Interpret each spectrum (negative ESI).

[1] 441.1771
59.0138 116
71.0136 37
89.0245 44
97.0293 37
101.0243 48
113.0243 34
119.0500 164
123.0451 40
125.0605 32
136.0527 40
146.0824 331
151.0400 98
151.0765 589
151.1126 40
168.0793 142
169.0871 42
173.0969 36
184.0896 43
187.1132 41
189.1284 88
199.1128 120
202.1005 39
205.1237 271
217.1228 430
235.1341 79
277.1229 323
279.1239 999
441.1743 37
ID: C21H29O10-; most likely C21H30O10 as [M-H]-. No structure assigned. CE 27.5.
Annotated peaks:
59.0138 C2H3O2-
89.0245 C3H5O3-
101.0243 C4H5O3-
119.0500 C8H7O-
123.0451 C7H7O2-
151.0400 C8H7O3-
151.0765 C9H11O2-
151.1126 C10H15O-
168.0793 C9H12O3-•
169.0871 C9H13O3-
187.1132 C13H15O-
189.1284 C13H17O-
199.1128 C14H15O-
205.1237 C13H17O2-
217.1228 C14H17O2-
235.1341 C14H19O3-
277.1229 C19H17O2-
279.1239 C15H19O5-
441.1743 precursor

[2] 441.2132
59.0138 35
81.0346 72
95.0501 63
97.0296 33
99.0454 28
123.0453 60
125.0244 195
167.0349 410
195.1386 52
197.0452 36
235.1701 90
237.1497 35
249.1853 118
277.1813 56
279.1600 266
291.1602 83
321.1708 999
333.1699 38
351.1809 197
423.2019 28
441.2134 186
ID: C22H33O9-; most likely C22H34O9 as [M-H]-. No structure assigned. Class: Organooxygen compounds. CE 27.5.
Ranked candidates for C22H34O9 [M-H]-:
CCCCCCCCCC(=O)c1c(O)cc(O)c(C2OC(CO)C(O)C(O)C2O)c1O (in silico): 24%
not listed: 76%
Annotated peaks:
81.0346 C5H5O-
95.0501 C6H7O-
123.0453 C7H7O2-
125.0244 C6H5O3-
167.0349 C8H7O4-
195.1386 C12H19O2-
235.1701 C15H23O2-
249.1853 C16H25O2-
277.1813 C17H25O3-
279.1600 C16H23O4-
291.1602 C17H23O4-
321.1708 C18H25O5-
351.1809 C19H27O6- (loss of C3H6O3)
441.2134 precursor

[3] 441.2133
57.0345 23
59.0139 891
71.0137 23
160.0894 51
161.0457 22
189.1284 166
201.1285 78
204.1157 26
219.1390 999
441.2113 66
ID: Ion formula probably C22H33O9-. CE 27.5.
Annotated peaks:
59.0139 C2H3O2-
189.1284 C13H17O-
201.1285 C14H17O-
219.1390 C14H19O2-
441.2113 precursor

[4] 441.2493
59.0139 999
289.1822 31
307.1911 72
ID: The ion is C23H37O8-. CE 27.5.
Annotated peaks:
59.0139 C2H3O2-
307.1911 C18H27O4-

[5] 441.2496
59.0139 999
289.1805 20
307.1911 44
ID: The ion is C23H37O8-. CE 27.5.
Annotated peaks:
59.0139 C2H3O2-
307.1911 C18H27O4-

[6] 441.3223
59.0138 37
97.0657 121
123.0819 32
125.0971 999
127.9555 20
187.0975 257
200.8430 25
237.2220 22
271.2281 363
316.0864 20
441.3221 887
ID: The ion is C25H45O6-. CE 27.5.
Annotated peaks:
97.0657 C6H9O-
125.0971 C8H13O-
187.0975 C9H15O4-
271.2281 C16H31O3-
441.3221 precursor

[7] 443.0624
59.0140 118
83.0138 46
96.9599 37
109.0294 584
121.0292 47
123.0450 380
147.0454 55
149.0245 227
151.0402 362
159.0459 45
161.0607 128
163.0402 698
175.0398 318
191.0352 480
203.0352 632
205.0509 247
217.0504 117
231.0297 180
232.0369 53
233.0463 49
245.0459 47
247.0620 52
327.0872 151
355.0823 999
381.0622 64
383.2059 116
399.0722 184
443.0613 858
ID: C21H15O11-; most likely C21H16O11 as [M-H]-. No structure assigned. CE 27.5.
Annotated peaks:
59.0140 C2H3O2-
83.0138 C4H3O2-
109.0294 C6H5O2-
121.0292 C7H5O2-
123.0450 C7H7O2-
147.0454 C9H7O2-
149.0245 C8H5O3-
151.0402 C8H7O3-
159.0459 C10H7O2-
161.0607 C10H9O2-
163.0402 C9H7O3-
175.0398 C10H7O3-
191.0352 C10H7O4-
203.0352 C11H7O4-
205.0509 C11H9O4-
217.0504 C12H9O4-
231.0297 C12H7O5-
233.0463 C12H9O5-
245.0459 C13H9O5-
247.0620 C13H11O5-
327.0872 C18H15O6-
355.0823 C19H15O7- (loss of C2O4)
381.0622 C20H13O8- (loss of CH2O3)
399.0722 C20H15O9- (loss of CO2)
443.0613 precursor

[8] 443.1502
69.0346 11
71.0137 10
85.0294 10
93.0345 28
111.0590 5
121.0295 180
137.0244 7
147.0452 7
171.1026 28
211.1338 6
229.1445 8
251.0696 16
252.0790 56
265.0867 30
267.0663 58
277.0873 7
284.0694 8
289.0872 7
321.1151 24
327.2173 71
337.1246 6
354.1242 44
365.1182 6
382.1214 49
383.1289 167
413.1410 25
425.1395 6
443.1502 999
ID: The ion is C27H23O6-. CE 27.5.
Annotated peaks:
69.0346 C4H5O-
71.0137 C3H3O2-
85.0294 C4H5O2-
93.0345 C6H5O-
121.0295 C7H5O2-
252.0790 C16H12O3-•
265.0867 C17H13O3-
267.0663 C16H11O4-
382.1214 C25H18O4-•
383.1289 C25H19O4- (loss of C2H4O2)
413.1410 C26H21O5- (loss of CH2O)
443.1502 precursor

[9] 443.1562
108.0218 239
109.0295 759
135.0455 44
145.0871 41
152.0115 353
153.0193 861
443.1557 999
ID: C20H27O11-; most likely C20H28O11 as [M-H]-. No structure assigned. CE 27.5.
Annotated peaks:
108.0218 C6H4O2-•
109.0295 C6H5O2-
135.0455 C8H7O2-
145.0871 C7H13O3-
152.0115 C7H4O4-•
153.0193 C7H5O4-
443.1557 precursor

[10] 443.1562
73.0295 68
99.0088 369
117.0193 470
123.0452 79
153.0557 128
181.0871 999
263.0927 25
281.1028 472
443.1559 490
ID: C20H27O11-; most likely C20H28O11 as [M-H]-. No structure assigned. CE 27.5.
Annotated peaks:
73.0295 C3H5O2-
99.0088 C4H3O3-
117.0193 C4H5O4-
123.0452 C7H7O2-
153.0557 C8H9O3-
181.0871 C10H13O3-
281.1028 C14H17O6-
443.1559 precursor

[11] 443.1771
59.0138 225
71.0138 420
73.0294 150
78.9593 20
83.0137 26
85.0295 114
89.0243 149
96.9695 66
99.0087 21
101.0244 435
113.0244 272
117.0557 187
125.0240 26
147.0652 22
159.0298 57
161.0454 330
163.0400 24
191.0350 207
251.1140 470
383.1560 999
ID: C17H31O13-; most likely C15H28O11 as [M+CH3COO]-. No structure assigned. CE 27.5.
Annotated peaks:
59.0138 C2H3O2-
71.0138 C3H3O2-
73.0294 C3H5O2-
85.0295 C4H5O2-
89.0243 C3H5O3-
101.0244 C4H5O3-
113.0244 C5H5O3-
117.0557 C5H9O3-
159.0298 C6H7O5-
161.0454 C6H9O5-
191.0350 C10H7O4-
251.1140 C10H19O7-
383.1560 C15H27O11- (loss of C2H4O2)

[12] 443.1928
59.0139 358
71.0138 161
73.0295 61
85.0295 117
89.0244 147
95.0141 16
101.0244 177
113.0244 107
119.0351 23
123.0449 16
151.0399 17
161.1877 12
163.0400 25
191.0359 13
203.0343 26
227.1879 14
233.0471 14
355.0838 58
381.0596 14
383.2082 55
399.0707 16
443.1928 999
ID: C21H31O10-; most likely C21H32O10 as [M-H]-. No structure assigned. CE 27.5.
Ranked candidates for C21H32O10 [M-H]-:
dihydrophaseic acid 4-O-glucoside, CC(C=CC1(O)C2(C)COC1(C)CC(OC1OC(CO)C(O)C(O)C1O)C2)=CC(=O)O: 16%
not listed: 84%
Annotated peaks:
59.0139 C2H3O2-
71.0138 C3H3O2-
73.0295 C3H5O2-
85.0295 C4H5O2-
89.0244 C3H5O3-
95.0141 C5H3O2-
101.0244 C4H5O3-
113.0244 C5H5O3-
119.0351 C4H7O4-
123.0449 C7H7O2-
151.0399 C8H7O3-
163.0400 C9H7O3-
203.0343 C11H7O4-
443.1928 precursor

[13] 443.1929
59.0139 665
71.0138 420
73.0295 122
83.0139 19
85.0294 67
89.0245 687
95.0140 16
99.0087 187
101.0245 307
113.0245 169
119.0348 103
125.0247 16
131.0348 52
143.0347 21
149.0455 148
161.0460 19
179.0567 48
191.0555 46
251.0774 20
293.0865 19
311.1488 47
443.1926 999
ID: C21H31O10-; most likely C21H32O10 as [M-H]-. No structure assigned. Class: Prenol lipids. CE 27.5.
Ranked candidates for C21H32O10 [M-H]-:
dihydrophaseic acid 4-O-glucoside, CC(C=CC1(O)C2(C)COC1(C)CC(OC1OC(CO)C(O)C(O)C1O)C2)=CC(=O)O: 16%
not listed: 84%
Annotated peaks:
59.0139 C2H3O2-
71.0138 C3H3O2-
73.0295 C3H5O2-
85.0294 C4H5O2-
89.0245 C3H5O3-
99.0087 C4H3O3-
101.0245 C4H5O3-
113.0245 C5H5O3-
119.0348 C4H7O4-
131.0348 C5H7O4-
149.0455 C5H9O5-
179.0567 C6H11O6-
191.0555 C7H11O6-
443.1926 precursor

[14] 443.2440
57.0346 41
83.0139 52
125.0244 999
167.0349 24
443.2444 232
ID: C26H35O6-; most likely C26H36O6 as [M-H]-. No structure assigned. CE 27.5.
Annotated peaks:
57.0346 C3H5O-
83.0139 C4H3O2-
125.0244 C6H5O3-
443.2444 precursor

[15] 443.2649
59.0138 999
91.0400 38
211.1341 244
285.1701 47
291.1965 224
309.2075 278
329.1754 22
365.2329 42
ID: The ion is C23H39O8-. CE 27.5.
Annotated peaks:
59.0138 C2H3O2-
211.1341 C12H19O3-
285.1701 C15H25O5-
291.1965 C18H27O3-
309.2075 C18H29O4-
365.2329 C21H33O5- (loss of C2H6O3)

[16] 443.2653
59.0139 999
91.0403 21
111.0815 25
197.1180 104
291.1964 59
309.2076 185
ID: The ion is C23H39O8-. CE 27.5.
Annotated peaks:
59.0139 C2H3O2-
197.1180 C11H17O3-
291.1964 C18H27O3-
309.2076 C18H29O4-

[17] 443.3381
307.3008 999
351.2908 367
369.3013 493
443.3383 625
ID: The ion is C25H47O6-. CE 27.5.
Annotated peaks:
307.3008 C21H39O-
351.2908 C22H39O3- (loss of C3H8O3)
369.3013 C22H41O4- (loss of C3H6O2)
443.3383 precursor

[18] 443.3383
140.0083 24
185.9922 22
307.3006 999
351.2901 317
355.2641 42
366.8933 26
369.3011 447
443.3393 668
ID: The ion is C25H47O6-. CE 27.5.
Annotated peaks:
307.3006 C21H39O-
351.2901 C22H39O3- (loss of C3H8O3)
355.2641 C24H35O2- (loss of CH12O4)
369.3011 C22H41O4- (loss of C3H6O2)
443.3393 precursor

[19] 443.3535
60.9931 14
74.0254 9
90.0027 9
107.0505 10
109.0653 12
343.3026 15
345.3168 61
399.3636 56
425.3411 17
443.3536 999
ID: C29H47O3-; most likely C29H48O3 as [M-H]-. No structure assigned. CE 27.5.
Ranked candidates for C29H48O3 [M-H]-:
CCC(CCC(C)C1CCC2C(CC(=O)O)C(C3(C)CCC=CC3=O)CCC12C)C(C)C: 32%
CC(C)CCCC(C)C1CCC2C3C(=O)CC4CC(CC(=O)O)CCC4(C)C3CCC12C: 3%
not listed: 65%
Annotated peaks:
60.9931 CHO3-
107.0505 C7H7O-
109.0653 C7H9O-
345.3168 C24H41O- (loss of C5H6O2)
399.3636 C28H47O- (loss of CO2)
443.3536 precursor

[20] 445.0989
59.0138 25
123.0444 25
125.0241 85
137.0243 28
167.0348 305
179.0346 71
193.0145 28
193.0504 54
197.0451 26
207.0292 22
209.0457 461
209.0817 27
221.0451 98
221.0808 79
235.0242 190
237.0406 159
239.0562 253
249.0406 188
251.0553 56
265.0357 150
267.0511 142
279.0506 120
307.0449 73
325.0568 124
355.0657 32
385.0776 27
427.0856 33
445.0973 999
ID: C18H21O13-; most likely C18H22O13 as [M-H]-. No structure assigned. CE 27.5.
Annotated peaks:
59.0138 C2H3O2-
123.0444 C7H7O2-
125.0241 C6H5O3-
137.0243 C7H5O3-
167.0348 C8H7O4-
179.0346 C9H7O4-
193.0145 C9H5O5-
193.0504 C10H9O4-
197.0451 C9H9O5-
207.0292 C10H7O5-
209.0457 C10H9O5-
209.0817 C11H13O4-
221.0451 C11H9O5-
235.0242 C11H7O6-
237.0406 C11H9O6-
239.0562 C11H11O6-
249.0406 C12H9O6-
265.0357 C12H9O7-
267.0511 C12H11O7-
279.0506 C13H11O7-
325.0568 C14H13O9-
385.0776 C16H17O11- (loss of C2H4O2)
445.0973 precursor

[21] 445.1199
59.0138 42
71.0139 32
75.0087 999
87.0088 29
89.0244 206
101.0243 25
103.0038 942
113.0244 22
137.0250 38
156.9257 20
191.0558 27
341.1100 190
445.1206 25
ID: Precursor ion composition C15H25O15-; no structure assigned. CE 27.5.
Annotated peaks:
59.0138 C2H3O2-
75.0087 C2H3O3-
89.0244 C3H5O3-
103.0038 C3H3O4-
341.1100 C12H21O11-
445.1206 precursor

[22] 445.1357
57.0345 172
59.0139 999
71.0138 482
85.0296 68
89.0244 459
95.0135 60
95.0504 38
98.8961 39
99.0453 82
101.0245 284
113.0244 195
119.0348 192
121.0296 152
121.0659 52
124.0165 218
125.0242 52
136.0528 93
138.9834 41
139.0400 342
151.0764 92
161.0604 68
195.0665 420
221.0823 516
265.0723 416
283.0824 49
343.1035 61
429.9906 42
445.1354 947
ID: C19H25O12-; most likely C19H26O12 as [M-H]-. No structure assigned. CE 27.5.
Annotated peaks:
57.0345 C3H5O-
59.0139 C2H3O2-
71.0138 C3H3O2-
85.0296 C4H5O2-
89.0244 C3H5O3-
95.0135 C5H3O2-
99.0453 C5H7O2-
101.0245 C4H5O3-
113.0244 C5H5O3-
119.0348 C4H7O4-
121.0296 C7H5O2-
121.0659 C8H9O-
124.0165 C6H4O3-•
125.0242 C6H5O3-
139.0400 C7H7O3-
151.0764 C9H11O2-
161.0604 C10H9O2-
195.0665 C10H11O4-
221.0823 C12H13O4-
265.0723 C13H13O6-
283.0824 C13H15O7-
343.1035 C15H19O9-
445.1354 precursor

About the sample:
Organism listed for the study: Taxus wallichiana var. chinensis
Mass spectrometer: Q Exactive
Title: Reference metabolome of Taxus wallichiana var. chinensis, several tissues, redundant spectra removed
